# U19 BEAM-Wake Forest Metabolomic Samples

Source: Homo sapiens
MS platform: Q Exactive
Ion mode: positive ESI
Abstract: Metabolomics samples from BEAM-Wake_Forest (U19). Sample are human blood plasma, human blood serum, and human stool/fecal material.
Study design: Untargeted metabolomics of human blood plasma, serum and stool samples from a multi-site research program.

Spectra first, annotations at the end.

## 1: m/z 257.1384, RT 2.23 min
strong (>30%): 133.065 [C9H9O+ (loss of C4H12O4)] 137.060 [C8H9O2+ (loss of C5H12O3)] 165.091 [C10H13O2+ (loss of C3H8O3)]
medium (5-30%): 57.034 [C3H5O+] 105.070 [C8H9+ (loss of C5H12O5)] 134.068 138.063 163.075 [C10H11O2+ (loss of C3H10O3)]
weak (<5%): 75.044 [C3H7O2+ (loss of C10H14O3)] 166.094 175.076 [C11H11O2+ (loss of C2H10O3)] 183.102 [C10H15O3+ (loss of C3H6O2)]
## 2: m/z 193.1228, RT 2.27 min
strong (>30%): 59.050 [C3H7O+ (loss of C9H10O)] 107.049 [C7H7O+ (loss of C5H10O)] 133.101 [C10H13+ (loss of C2H4O2)] 134.097 135.081 [C9H11O+ (loss of C3H6O)] 163.075 [C10H11O2+ (loss of C2H6)]
medium (5-30%): 67.055 [C5H7+ (loss of C7H10O2)] 81.070 [C6H9+ (loss of C6H8O2)] 87.044 [C4H7O2+ (loss of C8H10)] 89.060 91.054 [C7H7+ (loss of C5H10O2)] 93.070 [C7H9+ (loss of C5H8O2)] 95.049 [C6H7O+ (loss of C6H10O)] 99.044 [C5H7O2+ (loss of C7H10)] 101.060 [C5H9O2+ (loss of C7H8)] 105.070 [C8H9+ (loss of C4H8O2)] 107.086 [C8H11+ (loss of C4H6O2)] 109.065 [C7H9O+ (loss of C5H8O)] 119.086 [C9H11+ (loss of C3H6O2)] 121.065 [C8H9O+ (loss of C4H8O)] 123.081 [C8H11O+ (loss of C4H6O)] 131.086 [C10H11+ (loss of C2H6O2)] 133.065 [C9H9O+ (loss of C3H8O)] 134.105 135.044 [C8H7O2+ (loss of C4H10)] 147.117 [C11H15+ (loss of CH2O2)] 149.060 [C9H9O2+ (loss of C3H8)] 149.096 [C10H13O+ (loss of C2H4O)] 151.112 [C10H15O+ (loss of C2H2O)] 165.055 166.086 167.070 175.112 [C12H15O+ (loss of H2O)] 176.071 188.925 193.123 [precursor]
## 3: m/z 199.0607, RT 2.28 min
strong (>30%): 140.047 [C7H8O3+•]
medium (5-30%): 71.049 93.070 95.049 [C6H7O+ (loss of C3H4O4)] 95.086 97.065 [C6H9O+ (loss of C3H2O4)] 99.080 123.044 [C7H7O2+ (loss of C2H4O3)] 141.050 155.070 [C8H11O3+ (loss of CO2)] 181.050 [C9H9O4+ (loss of H2O)] 181.086 183.138
weak (<5%): 73.065

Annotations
1 (257.1384): Composition C13H21O5+; not identified further.
2 (193.1228): Composition C12H17O2+; not identified further. May be an in-source fragment.
3 (199.0607): Level 3: C9H10O5 | [M+H]+ | Syringic acid or isomer | COc1cc(C(=O)O)cc(OC)c1O
